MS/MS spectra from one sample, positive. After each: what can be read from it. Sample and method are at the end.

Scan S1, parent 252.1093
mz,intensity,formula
94.041,6,C4H4N3+
119.036,17,C5H3N4+
136.062,100,C5H6N5+
137.046,11,C5H5N4O+
Assignment: Level 2: Deoxyadenosine | C10H13N5O3 | [M+H]+ | OC1CC(n2cnc3c(N)ncnc32)OC1CO Ambiguous: cordycepin (Nc1ncnc2c1ncn2C1OC(CO)CC1O) fits too. Class: Nucleosides, nucleotides, and analogues > Purine nucleosides. Retention time: 88 s.

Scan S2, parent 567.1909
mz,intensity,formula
110.035,14,C4H4N3O+
128.046,9,C4H6N3O2+
135.030,9,C5H3N4O+
152.057,100,C5H6N5O+
153.041,52,C5H5N4O2+
Assignment: The ion is C20H27N10O10+. Confidence 0.90. Retention time: 89 s.
Possible structures for C10H13N5O5 [2M+H]+ (probability): Guanosine, Nc1nc2c(ncn2C2OC(CO)C(O)C2O)c(=O)[nH]1 (30%); none of these (70%)

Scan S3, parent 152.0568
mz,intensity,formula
55.030,21,C2H3N2+ (C3H3N3O lost)
65.014,2,C3HN2+ (C2H5N3O lost)
65.039,2,
70.942,2,
79.054,2,
80.025,11,C3H2N3+ (C2H4N2O lost)
82.041,10,C3H4N3+ (C2H2N2O lost)
93.009,7,C4HN2O+ (CH5N3 lost)
95.049,2,
107.036,10,C4H3N4+ (CH3NO lost)
109.052,5,C4H5N4+ (HNCO lost)
110.035,40,C4H4N3O+ (CH2N2 lost)
111.038,4,
128.046,33,
134.046,4,C5H4N5+ (H2O lost)
135.030,16,C5H3N4O+ (NH3 lost)
136.034,2,
152.057,100,C5H6N5O+ precursor
Assignment: The ion is C5H6N5O+. Class: Imidazopyrimidines. Confidence 1.00. Retention time: 90 s.

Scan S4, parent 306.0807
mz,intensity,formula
56.988,6,
67.055,16,C5H7+
69.070,7,C5H9+
70.002,6,
72.081,15,C4H10N+
81.070,8,C6H9+
84.045,13,C4H6NO+
86.097,13,
95.126,6,
174.039,100,C5H5N5NaO+
Assignment: C10H13N5NaO5+; most likely C10H13N5O5 as [M+Na]+. No structure assigned. This ion alone may not settle the call. Confidence 0.93. Retention time: 90 s.

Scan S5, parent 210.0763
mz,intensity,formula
53.039,8,C4H5+
56.965,6,
67.055,22,C5H7+
79.054,8,C6H7+
84.960,7,
91.055,7,C7H7+
94.066,43,C6H8N+
95.049,7,C6H7O+
106.065,10,C7H8N+
122.060,21,C7H8NO+ (C3H4O3 lost)
123.068,9,
150.055,100,C8H8NO2+ (C2H4O2 lost)
192.066,11,C10H10NO3+ (H2O lost)
210.077,11,C10H12NO4+ precursor
Assignment: C10H12NO4+; most likely C10H11NO4 as [M+H]+. No structure assigned. Confidence 0.85. Retention time: 92 s.
Possible structures for C10H11NO4 [M+H]+ (probability): (4-formyl-5-hydroxy-6-methyl-3-pyridinyl)methyl acetate, CC(=O)OCc1cnc(C)c(O)c1C=O (in silico) (17%); 3-(4-formyl-5-hydroxy-6-methyl-3-pyridinyl)propanoic acid, Cc1ncc(CCC(=O)O)c(C=O)c1O (5%); none of these (78%)

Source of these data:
Mass spectrometer: Thermo-Fisher Q-Orbitrap MS/MS
Preparation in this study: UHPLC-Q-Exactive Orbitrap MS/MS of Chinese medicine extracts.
Study design: Non-targeted UHPLC-Q-Exactive screening of pyrrolizidine alkaloids in Chinese medicinal plants. Runs are plant extracts.
Study: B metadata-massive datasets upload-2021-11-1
